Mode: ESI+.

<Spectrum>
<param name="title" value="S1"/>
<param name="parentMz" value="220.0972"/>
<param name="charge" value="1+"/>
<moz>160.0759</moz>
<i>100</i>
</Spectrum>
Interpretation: Composition C12H14NO3+; not identified further. Estimated probability 0.98. RT = 58 s Energy setting: 30.
Fragment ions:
  160.0759 C10H10NO+ (C2H4O2 lost)

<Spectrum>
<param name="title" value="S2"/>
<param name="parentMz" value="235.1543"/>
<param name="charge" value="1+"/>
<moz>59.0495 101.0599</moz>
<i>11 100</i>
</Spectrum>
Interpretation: Ion C11H23O5+, likely [M+H]+ of C11H22O5; structure open. Estimated probability 0.97. RT = 59 s Energy setting: 30.
Fragment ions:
  59.0495 C3H7O+ (C8H16O4 lost)
  101.0599 C5H9O2+ (C6H14O3 lost)

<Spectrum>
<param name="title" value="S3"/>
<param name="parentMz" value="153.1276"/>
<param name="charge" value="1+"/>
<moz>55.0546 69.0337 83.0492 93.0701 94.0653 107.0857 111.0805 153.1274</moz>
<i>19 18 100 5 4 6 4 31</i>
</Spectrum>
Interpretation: Composition C10H17O+; not identified further. Estimated probability 1.00. RT = 60 s Energy setting: 30.
Fragment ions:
  55.0546 C4H7+ (C6H10O lost)
  69.0337 C4H5O+ (C6H12 lost)
  83.0492 C5H7O+ (C5H10 lost)
  93.0701 C7H9+ (C3H8O lost)
  107.0857 C8H11+ (C2H6O lost)
  111.0805 C7H11O+ (C3H6 lost)
  153.1274 C10H17O+ (precursor)

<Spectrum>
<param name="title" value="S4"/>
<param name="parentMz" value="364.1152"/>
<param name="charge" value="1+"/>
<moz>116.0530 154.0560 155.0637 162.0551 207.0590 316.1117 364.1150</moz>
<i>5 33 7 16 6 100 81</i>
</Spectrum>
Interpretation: Ion C17H22N3O2S2+, likely [M+H]+ of C17H21N3O2S2; structure open. Estimated probability 0.92. RT = 62 s Energy setting: 30.
Fragment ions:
  116.0530 C5H10NS+
  154.0560 C7H10N2S+•
  155.0637 C7H11N2S+
  162.0551 C9H8NO2+
  207.0590 C10H11N2OS+ (C7H11NOS lost)
  316.1117 C16H18N3O2S+ (CH4S lost)
  364.1150 C17H22N3O2S2+ (precursor)

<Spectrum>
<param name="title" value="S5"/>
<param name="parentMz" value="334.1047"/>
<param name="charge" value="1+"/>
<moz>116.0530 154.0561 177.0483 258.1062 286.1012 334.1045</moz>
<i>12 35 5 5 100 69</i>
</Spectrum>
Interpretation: Ion C16H20N3OS2+, likely [M+H]+ of C16H19N3OS2; structure open. Estimated probability 0.96. RT = 62 s Energy setting: 30.
Fragment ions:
  116.0530 C5H10NS+
  154.0561 C7H10N2S+•
  177.0483 C9H9N2S+ (C7H11NOS lost)
  258.1062 C14H16N3S+ (C2H4OS lost)
  286.1012 C15H16N3OS+ (CH4S lost)
  334.1045 C16H20N3OS2+ (precursor)

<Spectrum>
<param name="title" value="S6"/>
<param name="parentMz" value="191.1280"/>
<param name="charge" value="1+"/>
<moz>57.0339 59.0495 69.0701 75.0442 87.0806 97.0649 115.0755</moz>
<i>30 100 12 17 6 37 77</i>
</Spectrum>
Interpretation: Ion C9H19O4+, likely [M+H]+ of C9H18O4; structure open. Estimated probability 0.82. RT = 63 s Energy setting: 30.
Fragment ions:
  57.0339 C3H5O+ (C6H14O3 lost)
  59.0495 C3H7O+ (C6H12O3 lost)
  69.0701 C5H9+ (C4H10O4 lost)
  75.0442 C3H7O2+ (C6H12O2 lost)
  87.0806 C5H11O+ (C4H8O3 lost)
  97.0649 C6H9O+ (C3H10O3 lost)
  115.0755 C6H11O2+ (C3H8O2 lost)

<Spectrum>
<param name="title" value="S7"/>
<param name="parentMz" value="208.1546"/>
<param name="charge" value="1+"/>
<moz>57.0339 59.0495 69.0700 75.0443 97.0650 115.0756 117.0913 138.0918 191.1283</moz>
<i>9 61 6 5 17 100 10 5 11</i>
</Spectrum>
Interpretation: Composition C9H22NO4+; not identified further. Estimated probability 1.00. RT = 63 s Energy setting: 30.
Fragment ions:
  57.0339 C3H5O+ (C6H17NO3 lost)
  59.0495 C3H7O+ (C6H15NO3 lost)
  69.0700 C5H9+ (C4H13NO4 lost)
  75.0443 C3H7O2+ (C6H15NO2 lost)
  97.0650 C6H9O+ (C3H13NO3 lost)
  115.0756 C6H11O2+ (C3H11NO2 lost)
  117.0913 C6H13O2+ (C3H9NO2 lost)
  191.1283 C9H19O4+ (NH3 lost)

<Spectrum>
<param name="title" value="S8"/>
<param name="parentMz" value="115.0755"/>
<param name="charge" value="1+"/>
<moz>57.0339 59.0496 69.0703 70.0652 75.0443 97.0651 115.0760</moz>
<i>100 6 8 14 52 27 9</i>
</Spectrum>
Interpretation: The ion is best explained as C6H11O2+. May be an in-source fragment of S6. RT = 63 s Energy setting: 30.
Fragment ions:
  57.0339 C3H5O+ (C3H6O lost)
  59.0496 C3H7O+ (C3H4O lost)
  69.0703 C5H9+ (CH2O2 lost)
  75.0443 C3H7O2+ (C3H4 lost)
  97.0651 C6H9O+ (H2O lost)
  115.0760 C6H11O2+ (precursor)

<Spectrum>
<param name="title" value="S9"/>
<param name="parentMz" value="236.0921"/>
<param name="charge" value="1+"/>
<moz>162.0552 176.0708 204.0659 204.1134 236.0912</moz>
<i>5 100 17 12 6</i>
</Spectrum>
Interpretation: Ion C12H14NO4+, likely [M+H]+ of C12H13NO4; structure open. Estimated probability 0.76. RT = 64 s Energy setting: 30.
Fragment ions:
  162.0552 C9H8NO2+ (C3H6O2 lost)
  176.0708 C10H10NO2+ (C2H4O2 lost)
  204.0659 C11H10NO3+ (CH4O lost)
  236.0912 C12H14NO4+ (precursor)

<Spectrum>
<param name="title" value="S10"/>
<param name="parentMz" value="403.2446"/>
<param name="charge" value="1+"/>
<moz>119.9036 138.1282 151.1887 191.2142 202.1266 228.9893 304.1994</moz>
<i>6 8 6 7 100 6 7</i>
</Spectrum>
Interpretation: Unknown. RT = 66 s Energy setting: 30.

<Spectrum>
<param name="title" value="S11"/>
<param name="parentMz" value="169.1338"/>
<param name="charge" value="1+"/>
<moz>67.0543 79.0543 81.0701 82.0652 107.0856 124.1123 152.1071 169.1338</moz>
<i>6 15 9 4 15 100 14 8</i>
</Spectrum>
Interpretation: Composition C9H17N2O+; not identified further. Estimated probability 1.00. RT = 66 s Energy setting: 30.
Fragment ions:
  67.0543 C5H7+ (C4H10N2O lost)
  79.0543 C6H7+ (C3H10N2O lost)
  81.0701 C6H9+ (C3H8N2O lost)
  82.0652 C5H8N+ (C4H9NO lost)
  107.0856 C8H11+ (CH6N2O lost)
  124.1123 C8H14N+ (CH3NO lost)
  152.1071 C9H14NO+ (NH3 lost)
  169.1338 C9H17N2O+ (precursor)

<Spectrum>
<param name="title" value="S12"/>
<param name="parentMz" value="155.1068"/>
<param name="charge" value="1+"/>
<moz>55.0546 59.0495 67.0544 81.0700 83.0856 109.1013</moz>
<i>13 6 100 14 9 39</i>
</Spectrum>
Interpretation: Composition C9H15O2+; not identified further. Estimated probability 1.00. RT = 67 s Energy setting: 30.
Fragment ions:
  55.0546 C4H7+ (C5H8O2 lost)
  59.0495 C3H7O+ (C6H8O lost)
  67.0544 C5H7+ (C4H8O2 lost)
  81.0700 C6H9+ (C3H6O2 lost)
  83.0856 C6H11+ (C3H4O2 lost)
  109.1013 C8H13+ (CH2O2 lost)

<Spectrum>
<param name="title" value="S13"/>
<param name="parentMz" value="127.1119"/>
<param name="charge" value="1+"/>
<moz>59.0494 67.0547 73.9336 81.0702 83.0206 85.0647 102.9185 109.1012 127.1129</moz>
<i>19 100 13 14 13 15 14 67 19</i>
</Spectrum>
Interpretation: Composition C8H15O+; not identified further. Estimated probability 0.99. RT = 68 s Energy setting: 30.
Chance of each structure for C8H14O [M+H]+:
  oct-4-en-2-one, CCCC=CCC(C)=O, p=0.24
  sulcatone, CC(=O)CCC=C(C)C, p=0.08
  not listed, p=0.68
Fragment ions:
  59.0494 C3H7O+ (C5H8 lost)
  67.0547 C5H7+ (C3H8O lost)
  81.0702 C6H9+ (C2H6O lost)
  85.0647 C5H9O+ (C3H6 lost)
  109.1012 C8H13+ (H2O lost)
  127.1129 C8H15O+ (precursor)

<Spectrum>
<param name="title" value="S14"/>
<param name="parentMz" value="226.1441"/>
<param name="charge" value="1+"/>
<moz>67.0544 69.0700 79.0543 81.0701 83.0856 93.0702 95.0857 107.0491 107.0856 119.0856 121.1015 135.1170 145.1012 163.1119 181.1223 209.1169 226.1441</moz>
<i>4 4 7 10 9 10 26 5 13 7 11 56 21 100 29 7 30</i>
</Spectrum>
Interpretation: Composition C12H20NO3+; not identified further. Estimated probability 1.00. RT = 68 s Energy setting: 30.
Fragment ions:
  67.0544 C5H7+ (C7H13NO3 lost)
  69.0700 C5H9+ (C7H11NO3 lost)
  79.0543 C6H7+ (C6H13NO3 lost)
  81.0701 C6H9+ (C6H11NO3 lost)
  83.0856 C6H11+ (C6H9NO3 lost)
  93.0702 C7H9+ (C5H11NO3 lost)
  95.0857 C7H11+ (C5H9NO3 lost)
  107.0491 C7H7O+ (C5H13NO2 lost)
  107.0856 C8H11+ (C4H9NO3 lost)
  119.0856 C9H11+ (C3H9NO3 lost)
  121.1015 C9H13+ (C3H7NO3 lost)
  135.1170 C10H15+ (C2H5NO3 lost)
  145.1012 C11H13+ (CH7NO3 lost)
  163.1119 C11H15O+ (CH5NO2 lost)
  181.1223 C11H17O2+ (CH3NO lost)
  209.1169 C12H17O3+ (NH3 lost)
  226.1441 C12H20NO3+ (precursor)

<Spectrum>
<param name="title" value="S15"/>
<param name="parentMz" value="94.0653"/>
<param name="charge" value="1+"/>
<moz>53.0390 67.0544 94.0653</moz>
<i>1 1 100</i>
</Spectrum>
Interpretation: Composition C6H8N+; not identified further. Estimated probability 1.00. RT = 68 s Energy setting: 30.
Fragment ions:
  53.0390 C4H5+ (C2H3N lost)
  67.0544 C5H7+ (HCN lost)
  94.0653 C6H8N+ (precursor)

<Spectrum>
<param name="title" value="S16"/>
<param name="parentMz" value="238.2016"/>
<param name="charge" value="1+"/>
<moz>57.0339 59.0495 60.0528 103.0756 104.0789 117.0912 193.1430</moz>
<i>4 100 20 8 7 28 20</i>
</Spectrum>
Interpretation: Ion C11H28NO4+, likely [M+NH4]+ of C11H24O4; structure open. Class: Organooxygen compounds. Estimated probability 0.95. RT = 70 s Energy setting: 30.
Chance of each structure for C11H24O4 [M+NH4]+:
  CCOC(C)OCC(C)OC(C)OCC, p=0.08
  1-[1-(1-ethoxypropan-2-yloxy)propan-2-yloxy]propan-2-ol, CCOCC(C)OCC(C)OCC(C)O, p=0.04
  not listed, p=0.88
Fragment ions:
  57.0339 C3H5O+ (C8H23NO3 lost)
  59.0495 C3H7O+ (C8H21NO3 lost)
  103.0756 C5H11O2+ (C6H17NO2 lost)
  117.0912 C6H13O2+ (C5H15NO2 lost)
  193.1430 C9H21O4+ (C2H7N lost)

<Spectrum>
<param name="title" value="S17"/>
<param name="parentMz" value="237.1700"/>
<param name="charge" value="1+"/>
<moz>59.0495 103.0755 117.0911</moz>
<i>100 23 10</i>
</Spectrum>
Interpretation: Ion C11H25O5+, likely [M+H]+ of C11H24O5; structure open. Class: Organooxygen compounds. Estimated probability 0.99. RT = 70 s Energy setting: 30.
Fragment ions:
  59.0495 C3H7O+ (C8H18O4 lost)
  103.0755 C5H11O2+ (C6H14O3 lost)
  117.0911 C6H13O2+ (C5H12O3 lost)

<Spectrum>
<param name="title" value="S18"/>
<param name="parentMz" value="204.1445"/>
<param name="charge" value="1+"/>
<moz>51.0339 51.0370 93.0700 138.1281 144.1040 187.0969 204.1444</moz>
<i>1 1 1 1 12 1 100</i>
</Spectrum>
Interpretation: No confident match or formula. RT = 71 s Energy setting: 30.

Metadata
Organism: Arabidopsis thaliana
Mass spectrometer: Thermo Q Exactive HF hybrid Orbitrap
Method: HILIC amide, positive mode
Material: plant tissue
Dataset: Arabidopsis Nit1 knockout metabolomics
